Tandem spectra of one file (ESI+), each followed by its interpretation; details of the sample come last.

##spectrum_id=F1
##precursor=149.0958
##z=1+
#1 149.0959:100 [C10H13O+ precursor]
#2 131.0848:7 [C10H11+ (H2O lost)]
#3 131.0493:6
#4 122.0191:13
#5 121.1009:26 [C9H13+ (CO lost)]
#6 121.0646:9 [C8H9O+ (C2H4 lost)]
#7 121.0280:12
#8 107.0853:12 [C8H11+ (C2H2O lost)]
#9 105.0695:13 [C8H9+ (C2H4O lost)]
#10 103.0534:7 [C8H7+ (C2H6O lost)]
#11 93.0698:31 [C7H9+ (C3H4O lost)]
#12 91.0539:9 [C7H7+ (C3H6O lost)]
#13 79.0541:7 [C6H7+ (C4H6O lost)]
#14 67.9351:6
Assignment: Ion formula C10H13O+; adduct and structure open. (p = 1.00). It comes off at 286 s.

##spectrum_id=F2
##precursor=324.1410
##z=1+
#1 324.1401:27 [C14H23NNaO6+ precursor]
#2 315.3388:6
#3 278.2236:7
#4 277.1404:67
#5 250.0951:6
#6 155.0312:100 [C5H8NaO4+]
#7 123.1167:70 [C9H15+]
#8 123.0411:11 [C5H8NaO2+]
#9 115.0385:14 [C5H7O3+]
#10 95.0853:7 [C7H11+]
#11 81.0699:20 [C6H9+]
#12 63.0957:4
Assignment: Ion C14H23NNaO6+, likely [M+Na]+ of C14H23NO6; structure open. (p = 0.95). It comes off at 332 s.

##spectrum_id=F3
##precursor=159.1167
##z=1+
#1 159.1167:100 [C12H15+ precursor]
#2 153.9558:3
#3 144.0936:3
#4 131.0854:37 [C10H11+ (C2H4 lost)]
#5 129.0699:3 [C10H9+ (C2H6 lost)]
#6 128.9505:4
#7 117.9594:3
#8 117.0696:28 [C9H9+ (C3H6 lost)]
#9 113.9635:3
#10 105.0697:8 [C8H9+ (C4H6 lost)]
#11 91.0542:6 [C7H7+ (C5H8 lost)]
#12 90.9764:4
#13 81.0699:3 [C6H9+ (C6H6 lost)]
#14 55.9348:3
Assignment: Ion formula C12H15+; adduct and structure open. (p = 1.00). It comes off at 270 s.

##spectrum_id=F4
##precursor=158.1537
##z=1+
#1 158.1538:100 [C9H20NO+ precursor]
#2 146.9610:1
#3 125.0023:1
#4 117.9593:1
#5 116.1066:1
#6 103.0948:1
#7 102.0912:39 [C5H12NO+ (C4H8 lost)]
#8 90.9766:1
#9 57.0703:11 [C4H9+]
Assignment: Ion C9H20NO+, likely [M+H]+ of C9H19NO; structure open. (p = 0.97). It comes off at 274 s.

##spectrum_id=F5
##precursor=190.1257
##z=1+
#1 190.1258:100 [C9H20NOS+ precursor]
#2 163.1118:5
#3 149.0225:7
#4 145.1013:7
#5 134.0631:24 [C5H12NOS+ (C4H8 lost)]
#6 133.1008:7
#7 131.0855:5
#8 131.0487:5
#9 119.0847:6
#10 103.0539:5
#11 86.0963:9 [C5H12N+]
#12 78.0010:12 [CH4NOS+]
#13 65.9507:4
#14 57.0703:14 [C4H9+]
Assignment: Ion formula C9H20NOS+; adduct and structure open. (p = 0.99). It comes off at 242 s.

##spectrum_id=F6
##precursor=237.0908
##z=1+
#1 237.0906:100 [C16H13O2+ precursor]
#2 219.0806:60 [C16H11O+ (H2O lost)]
#3 209.0961:12 [C15H13O+ (CO lost)]
#4 191.1429:12
#5 191.0854:17 [C15H11+ (CH2O2 lost)]
#6 179.0677:10
#7 144.0569:21 [C10H8O+•]
#8 143.0492:6 [C10H7O+ (C6H6O lost)]
#9 137.0961:6
#10 123.1172:6
#11 123.0417:7
#12 121.1008:7
#13 95.0853:7
#14 81.0698:6
Assignment: Ion C16H13O2+, likely [M+H]+ of C16H12O2; structure open. (p = 0.98). It comes off at 283 s.

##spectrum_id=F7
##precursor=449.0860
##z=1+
#1 404.0842:11
#2 403.0809:100 [C23H15O7+ (CH2O2 lost)]
#3 385.0706:16 [C23H13O6+ (CH2O2 + H2O lost)]
#4 162.8432:6
#5 158.8418:6
#6 81.0704:8
Assignment: Ion C24H17O9+, likely [M+H]+ of C24H16O9; structure open. (p = 0.96). It comes off at 226 s.
Candidates for C24H16O9 [M+H]+, with the chance of each: CC(C(=O)O)c1c(O)cc2c(c1C(=O)O)C1(OC(=O)c3ccccc31)c1ccc(O)cc1O2: 0.04 | 11-O-Demethyl-6-deoxypradinone I, Cc1cc2c(c(O)c1C(=O)O)-c1c(cc3c(c1O)C(=O)c1cc(O)cc(O)c1C3=O)CC2O: 0.04 | CC(C(=O)O)c1ccc2c(c1C(=O)O)C(=O)OC21c2ccc(O)cc2Oc2cc(O)ccc21: 0.04 | none of these: 0.88

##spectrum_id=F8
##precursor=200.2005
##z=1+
#1 200.2005:100 [C12H26NO+ precursor]
#2 157.9106:3
#3 116.1069:4 [C6H14NO+ (C6H12 lost)]
#4 102.0912:13 [C5H12NO+ (C7H14 lost)]
#5 91.1260:3
#6 88.0756:14 [C4H10NO+]
#7 74.0603:6 [C3H8NO+]
#8 71.0859:3 [C5H11+]
#9 57.0703:11 [C4H9+]
Assignment: Ion C12H26NO+, likely [M+H]+ of C12H25NO; structure open. (p = 0.97). It comes off at 356 s.
Candidates for C12H25NO [M+H]+, with the chance of each: Dodecanamide, CCCCCCCCCCCC(N)=O: 0.38 | N,N-Dimethyldecanamide, CCCCCCCCCC(=O)N(C)C: 0.06 | none of these: 0.56

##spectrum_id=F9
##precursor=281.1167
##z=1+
#1 281.1168:17 [C18H17O3+ precursor]
#2 263.1062:15 [C18H15O2+ (H2O lost)]
#3 253.0853:3
#4 245.0956:5 [C18H13O+ (2 H2O lost)]
#5 239.0699:23 [C15H11O3+ (C3H6 lost)]
#6 149.0595:10 [C9H9O2+]
#7 134.0675:3
#8 133.0645:100 [C9H9O+]
#9 107.0490:7 [C7H7O+]
#10 105.0698:3
Assignment: Ion formula C18H17O3+; adduct and structure open. Class: Furanoid lignans. (p = 0.98). It comes off at 252 s.
Candidates for C18H18O4 [M+H-H2O]+, with the chance of each: Enterolactone, O=C1OCC(Cc2cccc(O)c2)C1Cc1cccc(O)c1: 0.30 | none of these: 0.70

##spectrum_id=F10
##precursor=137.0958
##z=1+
#1 137.0961:100 [C9H13O+ precursor]
#2 128.9505:62
#3 122.0727:11 [C8H10O+•]
#4 122.0362:9
#5 119.0854:7 [C9H11+ (H2O lost)]
#6 109.1011:19 [C8H13+ (CO lost)]
#7 109.0645:11 [C7H9O+ (C2H4 lost)]
#8 95.0854:68 [C7H11+ (C2H2O lost)]
#9 95.0487:7 [C6H7O+ (C3H6 lost)]
#10 88.9684:11
#11 81.0699:41 [C6H9+ (C3H4O lost)]
#12 79.0542:7 [C6H7+ (C3H6O lost)]
#13 67.0545:19 [C5H7+ (C4H6O lost)]
#14 55.9348:24
Assignment: Ion formula C9H13O+; adduct and structure open. (p = 1.00). It comes off at 344 s.

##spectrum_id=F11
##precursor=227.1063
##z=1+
#1 227.1065:37 [C15H15O2+ precursor]
#2 212.0832:6
#3 209.0965:11 [C15H13O+ (H2O lost)]
#4 194.0732:4
#5 181.1011:6 [C14H13+ (CH2O2 lost)]
#6 133.0646:100 [C9H9O+ (C6H6O lost)]
#7 121.0646:5 [C8H9O+]
#8 120.0564:6
#9 119.0490:93 [C8H7O+]
#10 109.0646:4
#11 107.0492:22 [C7H7O+]
#12 105.0698:47 [C8H9+]
#13 91.0542:35 [C7H7+]
#14 90.9765:12
Assignment: Ion C15H15O2+, likely [M+H]+ of C15H14O2; structure open. Class: Stilbenes. (p = 0.86). It comes off at 235 s.

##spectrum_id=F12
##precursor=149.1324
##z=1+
#1 149.1325:100 [C11H17+ precursor]
#2 131.0490:23
#3 122.0192:19
#4 121.1012:44 [C9H13+ (C2H4 lost)]
#5 121.0283:14
#6 107.0855:63 [C8H11+ (C3H6 lost)]
#7 105.0700:6 [C8H9+ (C3H8 lost)]
#8 103.0541:16
#9 95.0851:10 [C7H11+ (C4H6 lost)]
#10 93.0698:69 [C7H9+ (C4H8 lost)]
#11 91.0540:10 [C7H7+ (C4H10 lost)]
#12 81.0699:27 [C6H9+ (C5H8 lost)]
#13 79.0543:18 [C6H7+ (C5H10 lost)]
#14 69.0701:10 [C5H9+ (C6H8 lost)]
Assignment: Ion formula C11H17+; adduct and structure open. (p = 1.00). It comes off at 254 s.

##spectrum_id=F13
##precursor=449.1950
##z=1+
#1 413.1762:5
#2 337.1435:3
#3 319.1330:8 [C21H19O3+]
#4 301.1219:5 [C21H17O2+]
#5 275.1065:9 [C19H15O2+]
#6 265.1217:7 [C18H17O2+]
#7 239.1067:6 [C16H15O2+]
#8 171.0802:17 [C12H11O+]
#9 145.0646:22 [C10H9O+]
#10 134.0677:4
#11 133.0646:100 [C9H9O+]
#12 121.0650:3
#13 107.0491:13 [C7H7O+]
#14 105.0700:4 [C8H9+]
Assignment: Ion C27H29O6+, likely [M+H]+ of C27H28O6; structure open. (p = 0.90). It comes off at 248 s.

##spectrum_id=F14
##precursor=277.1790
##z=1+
#1 277.1780:8 [C17H25O3+ precursor]
#2 249.1844:4
#3 231.1744:6 [C16H23O+ (CH2O2 lost)]
#4 203.1799:4 [C15H23+ (C2H2O3 lost)]
#5 175.1112:5 [C12H15O+]
#6 161.0961:4
#7 147.1166:4
#8 137.0595:100 [C8H9O2+]
#9 135.1166:5 [C10H15+]
#10 111.0439:11 [C6H7O2+]
#11 109.0650:7 [C7H9O+]
#12 107.0854:4 [C8H11+]
#13 95.0855:5 [C7H11+]
#14 81.0699:16 [C6H9+]
Assignment: Ion formula C17H25O3+; adduct and structure open. (p = 1.00). It comes off at 345 s.

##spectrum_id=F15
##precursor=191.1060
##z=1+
#1 191.1063:100 [C12H15O2+ precursor]
#2 176.0836:8 [C11H12O2+•]
#3 173.0955:16 [C12H13O+ (H2O lost)]
#4 163.1111:20 [C11H15O+ (CO lost)]
#5 163.0750:9 [C10H11O2+ (C2H4 lost)]
#6 149.1324:8
#7 145.1015:15 [C11H13+ (CH2O2 lost)]
#8 135.1162:31 [C10H15+ (C2O2 lost)]
#9 135.0802:25 [C9H11O+ (C3H4O lost)]
#10 131.0489:14 [C9H7O+ (C3H8O lost)]
#11 121.1009:16 [C9H13+ (C3H2O2 lost)]
#12 107.0852:15 [C8H11+ (C4H4O2 lost)]
#13 95.0853:9 [C7H11+ (C5H4O2 lost)]
#14 93.0697:9 [C7H9+ (C5H6O2 lost)]
Assignment: Ion formula C12H15O2+; adduct and structure open. (p = 1.00). It comes off at 326 s.

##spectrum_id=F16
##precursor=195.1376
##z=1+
#1 195.1379:61 [C12H19O2+ precursor]
#2 177.1273:42 [C12H17O+ (H2O lost)]
#3 159.1169:49 [C12H15+ (2 H2O lost)]
#4 149.1326:37 [C11H17+ (CH2O2 lost)]
#5 135.1166:74 [C10H15+ (C2H4O2 lost)]
#6 135.0439:52
#7 113.9635:27
#8 107.0854:29 [C8H11+ (C4H8O2 lost)]
#9 97.0646:26 [C6H9O+ (C6H10O lost)]
#10 95.0855:50 [C7H11+]
#11 93.0699:69 [C7H9+]
#12 81.0700:100 [C6H9+]
#13 79.0542:31 [C6H7+]
#14 67.0546:58 [C5H7+]
Assignment: Ion formula C12H19O2+; adduct and structure open. (p = 1.00). It comes off at 270 s.

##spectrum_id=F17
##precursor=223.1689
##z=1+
#1 223.1690:59 [C14H23O2+ precursor]
#2 205.1589:22 [C14H21O+ (H2O lost)]
#3 187.1478:38 [C14H19+ (2 H2O lost)]
#4 163.1483:23 [C12H19+ (C2H4O2 lost)]
#5 161.1324:17 [C12H17+ (C2H6O2 lost)]
#6 145.1010:14 [C11H13+ (C3H10O2 lost)]
#7 127.0750:13 [C7H11O2+ (C7H12 lost)]
#8 121.1011:19 [C9H13+]
#9 109.1011:80 [C8H13+]
#10 107.0856:37 [C8H11+]
#11 95.0855:100 [C7H11+]
#12 93.0698:27 [C7H9+]
#13 81.0700:100 [C6H9+]
#14 67.0544:24 [C5H7+]
Assignment: Ion formula C14H23O2+; adduct and structure open. (p = 1.00). It comes off at 305 s.

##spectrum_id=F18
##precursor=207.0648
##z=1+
#1 207.0648:100 [C11H11O4+ precursor]
#2 192.0411:13 [C10H8O4+•]
#3 189.1639:6
#4 179.0699:39 [C10H11O3+ (CO lost)]
#5 164.0464:28 [C9H8O3+•]
#6 151.0752:19 [C9H11O2+ (C2O2 lost)]
#7 149.0598:12 [C9H9O2+ (C2H2O2 lost)]
#8 147.1167:7
#9 147.0439:29 [C9H7O2+ (C2H4O2 lost)]
#10 121.0642:6 [C8H9O+ (C3H2O3 lost)]
#11 119.0490:28 [C8H7O+ (C3H4O3 lost)]
#12 115.9642:7
#13 91.0543:10 [C7H7+]
#14 84.9597:18
Assignment: Ion formula C11H11O4+; adduct and structure open. (p = 1.00). It comes off at 313 s.

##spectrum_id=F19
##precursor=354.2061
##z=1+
#1 354.2055:100 [C22H28NO3+ precursor]
#2 349.0241:2
#3 322.1811:2
#4 291.1376:14 [C20H19O2+ (C2H9NO lost)]
#5 269.1170:4 [C17H17O3+ (C5H11N lost)]
#6 267.0984:3
#7 260.1198:2 [C19H16O+•]
#8 160.8665:2
#9 98.0963:14 [C6H12N+]
#10 84.0806:5 [C5H10N+]
#11 81.0390:1
#12 70.0655:3 [C4H8N+]
Assignment: Ion formula C22H28NO3+; adduct and structure open. (p = 0.96). It comes off at 242 s.

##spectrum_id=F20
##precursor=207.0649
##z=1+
#1 207.0652:100 [C11H11O4+ precursor]
#2 192.0409:12 [C10H8O4+•]
#3 179.0704:42 [C10H11O3+ (CO lost)]
#4 177.0545:7 [C10H9O3+ (CH2O lost)]
#5 164.0459:33 [C9H8O3+•]
#6 151.0752:16 [C9H11O2+ (C2O2 lost)]
#7 149.0593:8 [C9H9O2+ (C2H2O2 lost)]
#8 149.0227:6 [C8H5O3+ (C3H6O lost)]
#9 147.0439:30 [C9H7O2+ (C2H4O2 lost)]
#10 143.9963:7
#11 123.0797:7 [C8H11O+ (C3O3 lost)]
#12 119.0488:18 [C8H7O+ (C3H4O3 lost)]
#13 91.0540:10 [C7H7+]
#14 84.9597:20
Assignment: Ion C11H11O4+, likely [M+H]+ of C11H10O4; structure open. (p = 0.94). It comes off at 282 s.

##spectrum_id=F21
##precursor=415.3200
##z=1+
#1 394.3849:5
#2 385.7008:5
#3 287.2014:19 [C19H27O2+]
#4 269.1890:11 [C19H25O+]
#5 251.1790:7
#6 241.1952:5 [C18H25+]
#7 239.1277:5
#8 150.9592:4
#9 149.1327:6 [C11H17+]
#10 139.0752:13 [C8H11O2+]
#11 123.0417:6
#12 120.0889:7
#13 119.0854:100 [C9H11+]
#14 94.9033:4
Assignment: Ion formula C27H43O3+; adduct and structure open. (p = 0.97). It comes off at 343 s.

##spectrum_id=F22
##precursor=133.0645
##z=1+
#1 133.0648:100 [C9H9O+ precursor]
#2 122.0191:12
#3 106.0729:5
#4 105.0698:69 [C8H9+ (CO lost)]
#5 99.0033:7
#6 98.0068:4
#7 92.9768:3
#8 91.0543:7 [C7H7+ (C2H2O lost)]
#9 89.0021:5
#10 86.0962:4
#11 52.0269:3
Assignment: Ion formula C9H9O+; adduct and structure open. (p = 1.00). It comes off at 254 s.

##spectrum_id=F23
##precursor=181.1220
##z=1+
#1 181.1220:20 [C11H17O2+ precursor]
#2 163.1115:22 [C11H15O+ (H2O lost)]
#3 145.1011:18 [C11H13+ (2 H2O lost)]
#4 140.0680:11
#5 135.1167:22 [C10H15+ (CH2O2 lost)]
#6 135.0802:21 [C9H11O+ (C2H6O lost)]
#7 125.0595:24 [C7H9O2+ (C4H8 lost)]
#8 111.0439:100 [C6H7O2+ (C5H10 lost)]
#9 107.0854:30 [C8H11+ (C3H6O2 lost)]
#10 95.0854:15 [C7H11+ (C4H6O2 lost)]
#11 93.0699:17 [C7H9+ (C4H8O2 lost)]
#12 83.0493:13 [C5H7O+ (C6H10O lost)]
#13 56.9652:15
#14 55.0547:16 [C4H7+]
Assignment: Ion C11H17O2+, likely [M+H]+ of C11H16O2; structure open. (p = 0.84). It comes off at 271 s.

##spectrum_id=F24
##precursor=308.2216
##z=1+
#1 308.2217:100 [C18H30NO3+ precursor]
#2 290.2110:33 [C18H28NO2+ (H2O lost)]
#3 275.7025:4
#4 225.9867:3
#5 81.0699:7 [C6H9+]
#6 64.9834:3
#7 50.0134:3
Assignment: Ion formula C18H30NO3+; adduct and structure open. (p = 0.98). It comes off at 237 s.
Candidates for C18H29NO3 [M+H]+, with the chance of each: O=C(O)CC1(CN2CC3(CCCCC3)CC2=O)CCCCC1: 0.17 | 2-(azepan-1-yl)-1-(3,4-diethoxyphenyl)ethanol, CCOc1ccc(C(O)CN2CCCCCC2)cc1OCC: 0.04 | none of these: 0.79

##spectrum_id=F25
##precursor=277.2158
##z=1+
#1 277.2152:100 [C18H29O2+ precursor]
#2 241.1946:24 [C18H25+ (2 H2O lost)]
#3 163.1477:34 [C12H19+]
#4 161.1322:19 [C12H17+]
#5 149.1324:36 [C11H17+]
#6 137.0597:27 [C8H9O2+]
#7 135.1165:81 [C10H15+]
#8 121.1011:64 [C9H13+]
#9 119.0854:23 [C9H11+]
#10 107.0854:53 [C8H11+]
#11 95.0852:38 [C7H11+]
#12 93.0695:62 [C7H9+]
#13 81.0699:44 [C6H9+]
#14 67.0544:31 [C5H7+]
Assignment: Ion formula C18H29O2+; adduct and structure open. Class: Fatty Acyls. (p = 1.00). It comes off at 307 s.

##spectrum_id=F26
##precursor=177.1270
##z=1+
#1 177.1271:100 [C12H17O+ precursor]
#2 172.9522:11
#3 159.1167:44 [C12H15+ (H2O lost)]
#4 149.1325:11 [C11H17+ (CO lost)]
#5 145.0283:27
#6 135.1167:14 [C10H15+ (C2H2O lost)]
#7 133.1013:24 [C10H13+ (C2H4O lost)]
#8 131.0853:18 [C10H11+ (C2H6O lost)]
#9 121.1012:11 [C9H13+ (C3H4O lost)]
#10 119.0490:14 [C8H7O+ (C4H10 lost)]
#11 117.0698:11 [C9H9+ (C3H8O lost)]
#12 93.0698:21 [C7H9+ (C5H8O lost)]
#13 91.0542:14 [C7H7+ (C5H10O lost)]
#14 81.0699:14 [C6H9+ (C6H8O lost)]
Assignment: Ion formula C12H17O+; adduct and structure open. (p = 1.00). It comes off at 270 s.

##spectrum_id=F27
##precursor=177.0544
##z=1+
#1 177.0544:21 [C10H9O3+ precursor]
#2 172.9519:15
#3 159.1167:23
#4 149.0597:12 [C9H9O2+ (CO lost)]
#5 149.0231:100 [C8H5O3+ (C2H4 lost)]
#6 145.0283:16 [C9H5O2+ (CH4O lost)]
#7 135.1163:12
#8 121.1008:23
#9 121.0649:7 [C8H9O+ (C2O2 lost)]
#10 119.0490:16 [C8H7O+ (C2H2O2 lost)]
#11 107.0854:12
#12 106.0414:7
#13 95.0856:10
#14 91.0540:12 [C7H7+ (C3H2O3 lost)]
Assignment: Ion formula C10H9O3+; adduct and structure open. (p = 0.96). It comes off at 294 s.
Candidates for C10H10O4 [M+H-H2O]+, with the chance of each: Monoethyl phthalate, CCOC(=O)c1ccccc1C(=O)O: 0.18 | none of these: 0.82

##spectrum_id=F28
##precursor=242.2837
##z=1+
#1 242.2839:100 [C16H36N+ precursor]
#2 208.1539:2
#3 130.1585:6 [C8H20N+]
#4 71.0857:21 [C5H11+]
#5 57.0703:19 [C4H9+]
Assignment: Ion formula C16H36N+; adduct and structure open. Class: Organonitrogen compounds. (p = 1.00). It comes off at 323 s.

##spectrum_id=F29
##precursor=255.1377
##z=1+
#1 255.1381:15 [C17H19O2+ precursor]
#2 232.9278:8
#3 203.7592:4
#4 191.1066:4 [C12H15O2+ (C5H4 lost)]
#5 178.0697:5
#6 162.0992:5
#7 161.0959:100 [C11H13O+ (C6H6O lost)]
#8 159.0815:5
#9 147.0805:10 [C10H11O+]
#10 138.9516:5
#11 133.1010:4 [C10H13+]
#12 133.0646:14 [C9H9O+]
#13 107.0490:42 [C7H7O+]
#14 95.0853:8 [C7H11+]
Assignment: Ion formula C17H19O2+; adduct and structure open. (p = 1.00). It comes off at 248 s.

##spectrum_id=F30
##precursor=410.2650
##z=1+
#1 410.2675:18 [C19H41NO6P+ precursor]
#2 392.2549:18 [C19H39NO5P+ (H2O lost)]
#3 256.2627:44 [C16H34NO+]
#4 238.2525:100 [C16H32N+]
#5 199.9542:7
#6 109.1008:7 [C8H13+]
#7 95.0855:11 [C7H11+]
#8 84.0806:9 [C5H10N+]
#9 69.0704:8 [C5H9+]
#10 56.0498:6 [C3H6N+]
#11 50.0174:5
Assignment: [M+H]+ of LPE O-14:1, C19H40NO6P. (p = 0.92). It comes off at 342 s.

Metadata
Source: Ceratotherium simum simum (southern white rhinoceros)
Instrument: Q Exactive
Study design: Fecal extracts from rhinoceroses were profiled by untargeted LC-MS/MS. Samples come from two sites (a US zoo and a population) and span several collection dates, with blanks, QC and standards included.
Sex: female
Health: healthy
Extract: methanol-water (1:1)
Method: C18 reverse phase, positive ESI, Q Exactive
Material: feces
Dataset: SD Zoo - Rhino fecal samples 2019
Accession: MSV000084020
